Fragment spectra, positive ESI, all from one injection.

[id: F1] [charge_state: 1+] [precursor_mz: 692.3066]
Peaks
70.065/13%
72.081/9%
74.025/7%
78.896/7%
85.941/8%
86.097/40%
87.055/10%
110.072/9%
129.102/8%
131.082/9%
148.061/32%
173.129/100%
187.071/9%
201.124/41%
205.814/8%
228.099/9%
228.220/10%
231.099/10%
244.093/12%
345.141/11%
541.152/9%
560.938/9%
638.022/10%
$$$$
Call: C27H46N7O14+; most likely C27H45N7O14 as [M+H]+. No structure assigned. Likely class: Polypeptides. Confidence 0.92. It comes off at 46 s.
Peak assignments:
  70.065 = C4H8N+
  72.081 = C4H10N+
  86.097 = C5H12N+
  87.055 = C3H7N2O+
  110.072 = C5H8N3+
  131.082 = C5H11N2O2+
  148.061 = C5H10NO4+
  173.129 = C8H17N2O2+
  187.071 = C7H11N2O4+
  201.124 = C9H17N2O3+
  231.099 = C10H11N6O+
  244.093 = C9H14N3O5+
  345.141 = C13H21N4O7+

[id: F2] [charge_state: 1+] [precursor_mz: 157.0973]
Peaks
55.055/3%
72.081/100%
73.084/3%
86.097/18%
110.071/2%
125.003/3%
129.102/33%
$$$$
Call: Ion formula C7H13N2O2+; adduct and structure open. Confidence 1.00. It comes off at 119 s.
Peak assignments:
  72.081 = C4H10N+ (C3H3NO2 lost)
  86.097 = C5H12N+ (C2HNO2 lost)

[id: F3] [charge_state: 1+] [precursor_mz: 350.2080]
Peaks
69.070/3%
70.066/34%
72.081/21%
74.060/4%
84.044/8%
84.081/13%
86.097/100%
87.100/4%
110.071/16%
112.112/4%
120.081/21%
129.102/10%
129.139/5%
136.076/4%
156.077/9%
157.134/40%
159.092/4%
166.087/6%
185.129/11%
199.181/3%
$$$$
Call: C18H28N3O4+; most likely C18H27N3O4 as [M+H]+. No structure assigned. Likely class: Polypeptides. Confidence 0.98. It comes off at 170 s.
Candidates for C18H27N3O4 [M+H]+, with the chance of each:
  Leu-Ala-Phe, CC(C)CC(N)C(=O)NC(C)C(=O)NC(Cc1ccccc1)C(=O)O: 8%
  Ala-Ile-Phe, CCC(C)C(NC(=O)C(C)N)C(=O)NC(Cc1ccccc1)C(=O)O: 4%
  other: 88%
Peak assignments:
  70.066 = C4H8N+
  72.081 = C4H10N+
  74.060 = C3H8NO+
  84.044 = C4H6NO+
  84.081 = C5H10N+
  86.097 = C5H12N+
  110.071 = C5H8N3+
  120.081 = C8H10N+
  129.139 = C7H17N2+
  136.076 = C8H10NO+
  156.077 = C6H10N3O2+ (C12H18O2 lost)
  157.134 = C8H17N2O+ (C10H11NO3 lost)
  166.087 = C9H12NO2+ (C9H16N2O2 lost)
  185.129 = C9H17N2O2+ (C9H11NO2 lost)

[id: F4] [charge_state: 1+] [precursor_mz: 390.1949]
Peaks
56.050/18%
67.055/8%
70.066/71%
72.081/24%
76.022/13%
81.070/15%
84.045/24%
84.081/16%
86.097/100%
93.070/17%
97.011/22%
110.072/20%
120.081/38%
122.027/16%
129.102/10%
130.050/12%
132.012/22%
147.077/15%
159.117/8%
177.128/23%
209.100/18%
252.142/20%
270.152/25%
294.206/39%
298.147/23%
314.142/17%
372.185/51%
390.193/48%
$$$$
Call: Best ion formula, uncertain: C18H32NO6S+. Confidence 0.66. It comes off at 207 s.
Peak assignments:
  56.050 = C3H6N+
  67.055 = C5H7+
  70.066 = C4H8N+
  72.081 = C4H10N+
  76.022 = C2H6NS+
  81.070 = C6H9+
  84.045 = C4H6NO+
  84.081 = C5H10N+
  86.097 = C5H12N+
  93.070 = C7H9+
  97.011 = C5H5S+
  120.081 = C8H10N+
  122.027 = C3H8NO2S+
  130.050 = C5H8NO3+
  132.012 = C4H6NO2S+
  159.117 = C12H15+
  177.128 = C12H17O+
  209.100 = C12H17OS+ (C6H15NO5 lost)
  252.142 = C14H22NOS+ (C4H10O5 lost)
  270.152 = C14H24NO2S+ (C4H8O4 lost)
  294.206 = C17H28NO3+ (CH4O3S lost)
  298.147 = C15H24NO3S+ (C3H8O3 lost)
  314.142 = C15H24NO4S+ (C3H8O2 lost)
  372.185 = C18H30NO5S+ (H2O lost)
  390.193 = C18H32NO6S+ precursor

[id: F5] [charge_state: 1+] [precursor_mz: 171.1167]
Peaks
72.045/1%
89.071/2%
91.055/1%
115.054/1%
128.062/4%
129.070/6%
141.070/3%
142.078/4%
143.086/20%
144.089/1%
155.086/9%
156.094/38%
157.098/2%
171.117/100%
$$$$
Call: Ion formula C13H15+; adduct and structure open. Confidence 0.98. It comes off at 240 s.
Peak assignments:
  128.062 = C10H8+•
  129.070 = C10H9+ (C3H6 lost)
  141.070 = C11H9+ (C2H6 lost)
  143.086 = C11H11+ (C2H4 lost)
  155.086 = C12H11+ (CH4 lost)
  156.094 = C12H12+•
  171.117 = C13H15+ precursor

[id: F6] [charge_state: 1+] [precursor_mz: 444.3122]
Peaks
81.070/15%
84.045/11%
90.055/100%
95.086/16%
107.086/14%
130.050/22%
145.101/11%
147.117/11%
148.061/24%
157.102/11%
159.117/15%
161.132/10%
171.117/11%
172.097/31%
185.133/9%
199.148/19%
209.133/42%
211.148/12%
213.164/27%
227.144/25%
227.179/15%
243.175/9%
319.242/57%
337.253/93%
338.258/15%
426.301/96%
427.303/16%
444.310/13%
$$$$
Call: C27H45NO6, seen as [M+H-2H2O]+. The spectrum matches Ala-CA, CC(NC(=O)CCC(C)C1CCC2C3C(O)CC4CC(O)CCC4(C)C3CC(O)C12C)C(=O)O (MSI level 2). Alternative with the same formula: Ala-aMCA (CC(NC(=O)CCC(C)C1CCC2C3C(O)C(O)C4CC(O)CCC4(C)C3CCC12C)C(=O)O). It comes off at 273 s.
Peak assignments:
  90.055 = C3H8NO2+
  95.086 = C7H11+
  107.086 = C8H11+
  145.101 = C11H13+
  147.117 = C11H15+
  157.102 = C12H13+
  159.117 = C12H15+
  161.132 = C12H17+
  171.117 = C13H15+
  172.097 = C8H14NO3+
  185.133 = C14H17+
  199.148 = C15H19+
  209.133 = C16H17+
  211.148 = C16H19+
  213.164 = C16H21+
  227.144 = C16H19O+
  227.179 = C17H23+
  243.175 = C17H23O+
  319.242 = C24H31+ (C3H11NO4 lost)
  337.253 = C24H33O+ (C3H9NO3 lost)
  426.301 = C27H40NO3+ (H2O lost)
  444.310 = C27H42NO4+ precursor

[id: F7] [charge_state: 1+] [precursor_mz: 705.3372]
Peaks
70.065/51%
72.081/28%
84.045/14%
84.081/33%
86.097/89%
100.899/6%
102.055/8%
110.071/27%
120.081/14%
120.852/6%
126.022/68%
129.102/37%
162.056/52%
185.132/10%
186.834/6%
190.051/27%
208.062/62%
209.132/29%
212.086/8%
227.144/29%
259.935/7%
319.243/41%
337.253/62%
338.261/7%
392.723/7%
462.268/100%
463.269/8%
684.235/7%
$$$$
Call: Best formula C38H43F3N6O4 as [M+H]+; not identified further. It comes off at 281 s.
Peak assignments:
  70.065 = C4H8N+
  72.081 = C4H10N+
  84.045 = C4H6NO+
  84.081 = C5H10N+
  86.097 = C5H12N+
  102.055 = C4H8NO2+
  110.071 = C5H8N3+
  120.081 = C8H10N+
  208.062 = C11H6N5+
  212.086 = C14H11FN+

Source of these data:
Source: Mus musculus
Mass spectrometer: Q Exactive
Study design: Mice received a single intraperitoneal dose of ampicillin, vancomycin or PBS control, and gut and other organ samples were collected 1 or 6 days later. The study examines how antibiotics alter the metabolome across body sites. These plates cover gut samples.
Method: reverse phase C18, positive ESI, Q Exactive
Material: jejunum
Extract: methanol-water (1:1)
Study: ABX 3D Mouse Plates 1-16
